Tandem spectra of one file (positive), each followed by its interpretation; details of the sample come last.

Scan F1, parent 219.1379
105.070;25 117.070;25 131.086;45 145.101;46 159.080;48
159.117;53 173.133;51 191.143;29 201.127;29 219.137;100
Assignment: The ion is C14H19O2+. (p = 1.00). Elutes at 7.9 min.
Peak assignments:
- 219.137 precursor
- 201.127 C14H17O+ (loss of H2O)
- 191.143 C13H19O+ (loss of CO)
- 173.133 C13H17+ (loss of CH2O2)
- 159.117 C12H15+ (loss of C2H4O2)
- 159.080 C11H11O+ (loss of C3H8O)
- 117.070 C9H9+
- 105.070 C8H9+

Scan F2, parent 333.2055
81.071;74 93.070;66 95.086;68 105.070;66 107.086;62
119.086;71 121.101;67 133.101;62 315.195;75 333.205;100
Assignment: The ion is C20H29O4+. (p = 1.00). Elutes at 8.2 min.
Peak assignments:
- 333.205 precursor
- 315.195 C20H27O3+ (loss of H2O)
- 119.086 C9H11+
- 107.086 C8H11+
- 105.070 C8H9+
- 95.086 C7H11+
- 93.070 C7H9+
- 81.071 C6H9+

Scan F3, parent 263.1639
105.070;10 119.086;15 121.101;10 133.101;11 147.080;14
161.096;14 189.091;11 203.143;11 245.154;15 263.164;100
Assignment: The ion is C16H23O3+. (p = 1.00). Elutes at 8.2 min.
Peak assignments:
- 263.164 precursor
- 245.154 C16H21O2+ (loss of H2O)
- 203.143 C14H19O+ (loss of C2H4O2)
- 189.091 C12H13O2+ (loss of C4H10O)
- 161.096 C11H13O+
- 147.080 C10H11O+
- 119.086 C9H11+
- 105.070 C8H9+

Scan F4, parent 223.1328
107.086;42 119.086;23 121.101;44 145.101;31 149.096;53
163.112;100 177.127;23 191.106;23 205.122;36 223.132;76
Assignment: The ion is C13H19O3+. (p = 1.00). Elutes at 8.2 min.
Peak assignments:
- 223.132 precursor
- 205.122 C13H17O2+ (loss of H2O)
- 191.106 C12H15O2+ (loss of CH4O)
- 177.127 C12H17O+ (loss of CH2O2)
- 163.112 C11H15O+ (loss of C2H4O2)
- 149.096 C10H13O+ (loss of C3H6O2)
- 119.086 C9H11+
- 107.086 C8H11+

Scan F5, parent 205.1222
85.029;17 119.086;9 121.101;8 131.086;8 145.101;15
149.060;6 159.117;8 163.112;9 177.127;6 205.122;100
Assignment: The ion is C13H17O2+. (p = 1.00). Elutes at 8.3 min.
Peak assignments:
- 205.122 precursor
- 177.127 C12H17O+ (loss of CO)
- 163.112 C11H15O+ (loss of C2H2O)
- 159.117 C12H15+ (loss of CH2O2)
- 149.060 C9H9O2+ (loss of C4H8)
- 119.086 C9H11+ (loss of C4H6O2)
- 85.029 C4H5O2+

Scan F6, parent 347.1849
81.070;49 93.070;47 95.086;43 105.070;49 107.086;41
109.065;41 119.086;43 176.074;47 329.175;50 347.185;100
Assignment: The ion is C20H27O5+. (p = 0.99). Elutes at 8.1 min.
Peak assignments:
- 347.185 precursor
- 329.175 C20H25O4+ (loss of H2O)
- 119.086 C9H11+
- 109.065 C7H9O+
- 107.086 C8H11+
- 105.070 C8H9+
- 95.086 C7H11+
- 93.070 C7H9+
- 81.070 C6H9+

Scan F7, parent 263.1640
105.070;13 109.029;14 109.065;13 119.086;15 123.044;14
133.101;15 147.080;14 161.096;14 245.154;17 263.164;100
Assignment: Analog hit: 8-[3-oxo-2-[(E)-pent-2-enyl]cyclopenten-1-yl]octanoic acid | CCC=CCC1=C(CCCCCCCC(=O)O)CCC1=O | [M+H]+ | delta -30.0470 | -C2H6. Formula C16H22O3, [M+H]+. The link is tentative. Elutes at 8.3 min.
Peak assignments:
- 263.164 precursor
- 245.154 C16H21O2+ (loss of H2O)
- 161.096 C11H13O+
- 147.080 C10H11O+
- 119.086 C9H11+
- 109.065 C7H9O+
- 105.070 C8H9+

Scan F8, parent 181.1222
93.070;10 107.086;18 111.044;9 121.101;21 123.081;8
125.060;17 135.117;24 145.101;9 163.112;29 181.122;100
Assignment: The ion is C11H17O2+. Likely class: Benzofurans. (p = 1.00). Elutes at 8.1 min.
Peak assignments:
- 181.122 precursor
- 163.112 C11H15O+ (loss of H2O)
- 135.117 C10H15+ (loss of CH2O2)
- 125.060 C7H9O2+ (loss of C4H8)
- 111.044 C6H7O2+ (loss of C5H10)
- 107.086 C8H11+ (loss of C3H6O2)
- 93.070 C7H9+ (loss of C4H8O2)

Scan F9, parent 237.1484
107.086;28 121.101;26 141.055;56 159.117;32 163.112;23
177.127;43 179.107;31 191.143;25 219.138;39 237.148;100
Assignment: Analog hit: Walleminone | C=C1CC(O)C(O)C(C)C(=O)CC2C1CC2(C)C | [M+H-H2O]+ | delta +1.9793 | +O -CH2. That gives C14H21O3+. The scaffold is a hypothesis. Elutes at 8.2 min.
Peak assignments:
- 237.148 precursor
- 219.138 C14H19O2+ (loss of H2O)
- 191.143 C13H19O+ (loss of CH2O2)
- 179.107 C11H15O2+ (loss of C3H6O)
- 177.127 C12H17O+ (loss of C2H4O2)
- 163.112 C11H15O+ (loss of C3H6O2)
- 159.117 C12H15+ (loss of C2H6O3)
- 107.086 C8H11+

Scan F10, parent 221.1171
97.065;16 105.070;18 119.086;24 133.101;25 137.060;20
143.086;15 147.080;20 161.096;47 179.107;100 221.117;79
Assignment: C13H17O3+; most likely C13H16O3 as [M+H]+. No structure assigned. (p = 0.78). Elutes at 8.0 min.
Peak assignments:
- 221.117 precursor
- 179.107 C11H15O2+ (loss of C2H2O)
- 161.096 C11H13O+ (loss of C2H4O2)
- 147.080 C10H11O+ (loss of C3H6O2)
- 143.086 C11H11+ (loss of C2H6O3)
- 137.060 C8H9O2+ (loss of C5H8O)
- 119.086 C9H11+
- 105.070 C8H9+
- 97.065 C6H9O+
Structure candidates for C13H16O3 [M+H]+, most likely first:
- 0.18 CC(=O)C=CC12OC1(C)C=CC(=O)C2(C)C
- 0.82 something else

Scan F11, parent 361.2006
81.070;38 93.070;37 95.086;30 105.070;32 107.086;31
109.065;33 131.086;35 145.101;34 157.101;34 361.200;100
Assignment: The ion is C21H29O5+. (p = 1.00). Elutes at 8.2 min.
Peak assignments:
- 361.200 precursor
- 157.101 C12H13+
- 109.065 C7H9O+
- 107.086 C8H11+
- 105.070 C8H9+
- 95.086 C7H11+
- 93.070 C7H9+
- 81.070 C6H9+

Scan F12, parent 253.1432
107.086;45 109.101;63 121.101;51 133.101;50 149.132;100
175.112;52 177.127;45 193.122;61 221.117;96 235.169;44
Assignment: The ion is C14H21O4+. (p = 1.00). Elutes at 8.2 min.
Peak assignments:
- 221.117 C13H17O3+ (loss of CH4O)
- 193.122 C12H17O2+ (loss of C2H4O2)
- 177.127 C12H17O+ (loss of C2H4O3)
- 175.112 C12H15O+ (loss of C2H6O3)
- 149.132 C11H17+
- 109.101 C8H13+
- 107.086 C8H11+

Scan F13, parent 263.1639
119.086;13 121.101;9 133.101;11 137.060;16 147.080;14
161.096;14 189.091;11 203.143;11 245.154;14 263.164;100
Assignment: The ion is C16H23O3+. (p = 1.00). Elutes at 8.1 min.
Peak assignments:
- 263.164 precursor
- 245.154 C16H21O2+ (loss of H2O)
- 203.143 C14H19O+ (loss of C2H4O2)
- 189.091 C12H13O2+ (loss of C4H10O)
- 161.096 C11H13O+
- 147.080 C10H11O+
- 137.060 C8H9O2+
- 119.086 C9H11+

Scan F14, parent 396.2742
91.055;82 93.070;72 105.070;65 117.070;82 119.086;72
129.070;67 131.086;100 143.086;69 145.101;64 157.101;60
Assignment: The ion is C22H38NO5+. (p = 1.00). Elutes at 8.2 min.
Peak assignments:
- 157.101 C12H13+
- 143.086 C11H11+
- 129.070 C10H9+
- 119.086 C9H11+
- 117.070 C9H9+
- 105.070 C8H9+
- 93.070 C7H9+
- 91.055 C7H7+

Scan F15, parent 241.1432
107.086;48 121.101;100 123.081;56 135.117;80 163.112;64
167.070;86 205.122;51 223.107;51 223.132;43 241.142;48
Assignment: C13H21O4+; most likely C13H20O4 as [M+H]+. No structure assigned. (p = 0.71). Elutes at 8.2 min.
Peak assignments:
- 241.142 precursor
- 223.132 C13H19O3+ (loss of H2O)
- 205.122 C13H17O2+ (loss of 2 H2O)
- 167.070 C9H11O3+ (loss of C4H10O)
- 163.112 C11H15O+ (loss of C2H6O3)
- 135.117 C10H15+
- 107.086 C8H11+

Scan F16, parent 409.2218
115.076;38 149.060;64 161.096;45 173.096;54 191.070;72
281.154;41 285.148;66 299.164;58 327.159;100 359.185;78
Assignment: C22H33O7+; most likely C22H32O7 as [M+H]+. No structure assigned. (p = 0.89). Elutes at 8.0 min.
Peak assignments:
- 359.185 C21H27O5+ (loss of CH6O2)
- 327.159 C20H23O4+ (loss of C2H10O3)
- 299.164 C19H23O3+
- 281.154 C19H21O2+
- 191.070 C11H11O3+
- 173.096 C12H13O+
- 161.096 C11H13O+
- 149.060 C9H9O2+
- 115.076 C6H11O2+

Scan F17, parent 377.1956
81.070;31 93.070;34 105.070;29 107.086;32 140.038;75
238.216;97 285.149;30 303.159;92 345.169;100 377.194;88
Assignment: The ion is C21H29O6+. (p = 0.99). Elutes at 8.2 min.
Peak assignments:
- 377.194 precursor
- 345.169 C20H25O5+ (loss of CH4O)
- 303.159 C18H23O4+ (loss of C3H6O2)
- 285.149 C18H21O3+ (loss of C3H8O3)
- 107.086 C8H11+
- 105.070 C8H9+
- 93.070 C7H9+
- 81.070 C6H9+

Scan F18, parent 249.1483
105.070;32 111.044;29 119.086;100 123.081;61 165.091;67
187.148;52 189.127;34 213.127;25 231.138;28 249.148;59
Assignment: C15H21O3+; most likely C15H20O3 as [M+H]+. No structure assigned. (p = 0.77). Elutes at 8.2 min.
Peak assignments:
- 249.148 precursor
- 231.138 C15H19O2+ (loss of H2O)
- 213.127 C15H17O+ (loss of 2 H2O)
- 189.127 C13H17O+ (loss of C2H4O2)
- 187.148 C14H19+ (loss of CH2O3)
- 165.091 C10H13O2+ (loss of C5H8O)
- 119.086 C9H11+
- 111.044 C6H7O2+
- 105.070 C8H9+

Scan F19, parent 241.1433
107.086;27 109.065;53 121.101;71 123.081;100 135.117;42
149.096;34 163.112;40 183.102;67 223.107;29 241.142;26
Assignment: The ion is C13H21O4+. (p = 1.00). Elutes at 7.9 min.
Peak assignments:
- 241.142 precursor
- 183.102 C10H15O3+ (loss of C3H6O)
- 163.112 C11H15O+ (loss of C2H6O3)
- 149.096 C10H13O+ (loss of C3H8O3)
- 135.117 C10H15+
- 109.065 C7H9O+
- 107.086 C8H11+

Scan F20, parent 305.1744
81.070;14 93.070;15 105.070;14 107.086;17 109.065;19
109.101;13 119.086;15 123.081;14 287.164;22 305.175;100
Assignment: The ion is C18H25O4+. (p = 1.00). Elutes at 8.1 min.
Peak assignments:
- 305.175 precursor
- 287.164 C18H23O3+ (loss of H2O)
- 119.086 C9H11+
- 109.101 C8H13+
- 109.065 C7H9O+
- 107.086 C8H11+
- 105.070 C8H9+
- 93.070 C7H9+
- 81.070 C6H9+

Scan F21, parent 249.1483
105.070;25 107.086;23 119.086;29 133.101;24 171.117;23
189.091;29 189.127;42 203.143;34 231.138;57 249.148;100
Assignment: The ion is C15H21O3+. (p = 1.00). Elutes at 8.0 min.
Peak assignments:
- 249.148 precursor
- 231.138 C15H19O2+ (loss of H2O)
- 203.143 C14H19O+ (loss of CH2O2)
- 189.127 C13H17O+ (loss of C2H4O2)
- 189.091 C12H13O2+ (loss of C3H8O)
- 171.117 C13H15+ (loss of C2H6O3)
- 119.086 C9H11+
- 107.086 C8H11+
- 105.070 C8H9+

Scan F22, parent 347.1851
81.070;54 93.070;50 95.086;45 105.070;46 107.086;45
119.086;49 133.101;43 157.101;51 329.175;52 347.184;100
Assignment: The ion is C20H27O5+. (p = 1.00). Elutes at 8.2 min.
Peak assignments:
- 347.184 precursor
- 329.175 C20H25O4+ (loss of H2O)
- 157.101 C12H13+
- 119.086 C9H11+
- 107.086 C8H11+
- 105.070 C8H9+
- 95.086 C7H11+
- 93.070 C7H9+
- 81.070 C6H9+

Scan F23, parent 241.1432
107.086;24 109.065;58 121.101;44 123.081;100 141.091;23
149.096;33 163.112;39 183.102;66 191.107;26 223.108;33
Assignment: The ion is C13H21O4+. (p = 1.00). Elutes at 8.0 min.
Peak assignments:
- 191.107 C12H15O2+ (loss of CH6O2)
- 183.102 C10H15O3+ (loss of C3H6O)
- 163.112 C11H15O+ (loss of C2H6O3)
- 149.096 C10H13O+ (loss of C3H8O3)
- 141.091 C8H13O2+
- 109.065 C7H9O+
- 107.086 C8H11+

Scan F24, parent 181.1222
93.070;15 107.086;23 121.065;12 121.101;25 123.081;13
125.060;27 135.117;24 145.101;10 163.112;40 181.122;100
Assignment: The ion is C11H17O2+. (p = 1.00). Elutes at 8.2 min.
Peak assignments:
- 181.122 precursor
- 163.112 C11H15O+ (loss of H2O)
- 135.117 C10H15+ (loss of CH2O2)
- 125.060 C7H9O2+ (loss of C4H8)
- 121.065 C8H9O+ (loss of C3H8O)
- 107.086 C8H11+ (loss of C3H6O2)
- 93.070 C7H9+ (loss of C4H8O2)

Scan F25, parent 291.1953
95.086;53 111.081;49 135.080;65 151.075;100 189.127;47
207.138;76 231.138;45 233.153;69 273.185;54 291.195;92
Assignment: The ion is C18H27O3+. (p = 0.99). Elutes at 8.2 min.
Peak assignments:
- 291.195 precursor
- 273.185 C18H25O2+ (loss of H2O)
- 233.153 C15H21O2+ (loss of C3H6O)
- 231.138 C15H19O2+ (loss of C3H8O)
- 207.138 C13H19O2+ (loss of C5H8O)
- 189.127 C13H17O+
- 151.075 C9H11O2+
- 111.081 C7H11O+
- 95.086 C7H11+

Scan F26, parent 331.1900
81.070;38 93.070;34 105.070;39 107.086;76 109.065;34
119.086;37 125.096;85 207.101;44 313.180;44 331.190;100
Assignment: Level 3: related to the [M+H]+ ion of Canrenoic acid, CC12CCC(=O)C=C1C=CC1C2CCC2(C)C1CCC2(O)CCC(=O)O, with -C2H4 (-28.0313 Da). Formula C20H26O4, [M+H]+. The link is tentative. Elutes at 8.0 min.
Peak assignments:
- 331.190 precursor
- 119.086 C9H11+
- 109.065 C7H9O+
- 107.086 C8H11+
- 105.070 C8H9+
- 93.070 C7H9+
- 81.070 C6H9+

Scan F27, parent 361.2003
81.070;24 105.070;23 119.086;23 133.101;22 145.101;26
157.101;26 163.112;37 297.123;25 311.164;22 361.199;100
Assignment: The ion is C21H29O5+. (p = 1.00). Elutes at 8.1 min.
Peak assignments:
- 361.199 precursor
- 311.164 C20H23O3+ (loss of CH6O2)
- 163.112 C11H15O+
- 157.101 C12H13+
- 119.086 C9H11+
- 105.070 C8H9+
- 81.070 C6H9+

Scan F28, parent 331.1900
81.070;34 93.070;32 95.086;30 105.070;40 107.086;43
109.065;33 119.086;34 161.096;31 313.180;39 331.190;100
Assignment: The ion is C20H27O4+. (p = 1.00). Elutes at 8.2 min.
Peak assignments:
- 331.190 precursor
- 313.180 C20H25O3+ (loss of H2O)
- 161.096 C11H13O+
- 119.086 C9H11+
- 109.065 C7H9O+
- 107.086 C8H11+
- 105.070 C8H9+
- 95.086 C7H11+
- 93.070 C7H9+
- 81.070 C6H9+

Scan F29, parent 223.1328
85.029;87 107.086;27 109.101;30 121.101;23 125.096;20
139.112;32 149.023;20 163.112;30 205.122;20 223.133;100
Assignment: The ion is C13H19O3+. (p = 1.00). Elutes at 7.9 min.
Peak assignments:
- 223.133 precursor
- 205.122 C13H17O2+ (loss of H2O)
- 163.112 C11H15O+ (loss of C2H4O2)
- 139.112 C9H15O+ (loss of C4H4O2)
- 125.096 C8H13O+ (loss of C5H6O2)
- 109.101 C8H13+
- 107.086 C8H11+
- 85.029 C4H5O2+

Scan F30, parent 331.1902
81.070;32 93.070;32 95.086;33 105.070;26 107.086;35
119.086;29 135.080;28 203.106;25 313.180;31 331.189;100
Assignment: The ion is C20H27O4+. (p = 1.00). Elutes at 7.9 min.
Peak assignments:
- 331.189 precursor
- 313.180 C20H25O3+ (loss of H2O)
- 203.106 C13H15O2+
- 119.086 C9H11+
- 107.086 C8H11+
- 105.070 C8H9+
- 95.086 C7H11+
- 93.070 C7H9+
- 81.070 C6H9+

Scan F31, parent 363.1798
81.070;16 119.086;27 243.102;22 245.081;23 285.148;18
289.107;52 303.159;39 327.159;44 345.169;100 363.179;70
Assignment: C20H27O6+; most likely C20H26O6 as [M+H]+. No structure assigned. (p = 0.84). Elutes at 8.0 min.
Peak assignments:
- 363.179 precursor
- 345.169 C20H25O5+ (loss of H2O)
- 327.159 C20H23O4+ (loss of 2 H2O)
- 303.159 C18H23O4+ (loss of C2H4O2)
- 289.107 C16H17O5+ (loss of C4H10O)
- 285.148 C18H21O3+ (loss of C2H6O3)
- 245.081 C14H13O4+
- 243.102 C15H15O3+
- 119.086 C9H11+
- 81.070 C6H9+
Structure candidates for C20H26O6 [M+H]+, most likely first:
- 0.04 Nodosin, C=C1C(=O)C23CC1CC(O)C2C12COC(O)C1C(C)(C)CCC2OC3=O
- 0.04 C=C(C)C1CC2OC(O)(C(C)CC(=O)C=C(C)CC3C=C2C(=O)O3)C1O
- 0.03 CC1COC2CC34C5CC(C(C)(C)C)C36CC(=O)OC6OC4(C(=O)O5)C12
- 0.89 something else

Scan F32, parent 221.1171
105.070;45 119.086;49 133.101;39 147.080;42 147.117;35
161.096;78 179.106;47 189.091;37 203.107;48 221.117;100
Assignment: C13H17O3+; most likely C13H16O3 as [M+H]+. No structure assigned. (p = 0.75). Elutes at 8.1 min.
Peak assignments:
- 221.117 precursor
- 203.107 C13H15O2+ (loss of H2O)
- 189.091 C12H13O2+ (loss of CH4O)
- 179.106 C11H15O2+ (loss of C2H2O)
- 161.096 C11H13O+ (loss of C2H4O2)
- 147.117 C11H15+ (loss of C2H2O3)
- 147.080 C10H11O+ (loss of C3H6O2)
- 119.086 C9H11+
- 105.070 C8H9+

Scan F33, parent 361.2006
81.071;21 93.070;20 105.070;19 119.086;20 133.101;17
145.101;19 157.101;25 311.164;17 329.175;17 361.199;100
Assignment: The ion is C21H29O5+. (p = 1.00). Elutes at 7.9 min.
Peak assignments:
- 361.199 precursor
- 329.175 C20H25O4+ (loss of CH4O)
- 311.164 C20H23O3+ (loss of CH6O2)
- 157.101 C12H13+
- 119.086 C9H11+
- 105.070 C8H9+
- 93.070 C7H9+
- 81.071 C6H9+

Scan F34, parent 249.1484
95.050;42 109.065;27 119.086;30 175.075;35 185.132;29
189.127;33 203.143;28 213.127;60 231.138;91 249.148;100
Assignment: C15H21O3+; most likely C15H20O3 as [M+H]+. No structure assigned. Likely class: Prenol lipids. (p = 0.79). Elutes at 8.1 min.
Peak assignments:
- 249.148 precursor
- 231.138 C15H19O2+ (loss of H2O)
- 213.127 C15H17O+ (loss of 2 H2O)
- 203.143 C14H19O+ (loss of CH2O2)
- 189.127 C13H17O+ (loss of C2H4O2)
- 185.132 C14H17+ (loss of CH2O2 + H2O)
- 175.075 C11H11O2+ (loss of C4H10O)
- 119.086 C9H11+
- 109.065 C7H9O+
- 95.050 C6H7O+

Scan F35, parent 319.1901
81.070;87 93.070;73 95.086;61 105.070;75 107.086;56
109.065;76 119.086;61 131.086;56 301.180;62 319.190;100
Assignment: C19H27O4+; most likely C19H26O4 as [M+H]+. No structure assigned. (p = 0.84). Elutes at 8.0 min.
Peak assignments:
- 319.190 precursor
- 301.180 C19H25O3+ (loss of H2O)
- 119.086 C9H11+
- 109.065 C7H9O+
- 107.086 C8H11+
- 105.070 C8H9+
- 95.086 C7H11+
- 93.070 C7H9+
- 81.070 C6H9+

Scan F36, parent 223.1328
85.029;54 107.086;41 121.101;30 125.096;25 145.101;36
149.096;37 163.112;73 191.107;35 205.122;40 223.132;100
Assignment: The ion is C13H19O3+. (p = 1.00). Elutes at 8.0 min.
Peak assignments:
- 223.132 precursor
- 205.122 C13H17O2+ (loss of H2O)
- 191.107 C12H15O2+ (loss of CH4O)
- 163.112 C11H15O+ (loss of C2H4O2)
- 149.096 C10H13O+ (loss of C3H6O2)
- 125.096 C8H13O+ (loss of C5H6O2)
- 107.086 C8H11+
- 85.029 C4H5O2+

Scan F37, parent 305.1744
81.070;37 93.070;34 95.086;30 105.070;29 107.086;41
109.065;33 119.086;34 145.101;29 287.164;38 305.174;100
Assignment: The ion is C18H25O4+. (p = 1.00). Elutes at 8.0 min.
Peak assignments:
- 305.174 precursor
- 287.164 C18H23O3+ (loss of H2O)
- 119.086 C9H11+
- 109.065 C7H9O+
- 107.086 C8H11+
- 105.070 C8H9+
- 95.086 C7H11+
- 93.070 C7H9+
- 81.070 C6H9+

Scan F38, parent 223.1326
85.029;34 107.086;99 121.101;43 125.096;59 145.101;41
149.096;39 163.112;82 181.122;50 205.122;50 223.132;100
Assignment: The ion is C13H19O3+. (p = 1.00). Elutes at 8.1 min.
Peak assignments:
- 223.132 precursor
- 205.122 C13H17O2+ (loss of H2O)
- 181.122 C11H17O2+ (loss of C2H2O)
- 163.112 C11H15O+ (loss of C2H4O2)
- 149.096 C10H13O+ (loss of C3H6O2)
- 125.096 C8H13O+ (loss of C5H6O2)
- 107.086 C8H11+
- 85.029 C4H5O2+

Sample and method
Source given for the study: environmental samples
Instrument: Q Exactive
Run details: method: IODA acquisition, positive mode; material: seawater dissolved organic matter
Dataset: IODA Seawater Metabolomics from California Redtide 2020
Keywords: DOM, Redtide, California, IODA, DDA, LC-MS/MS
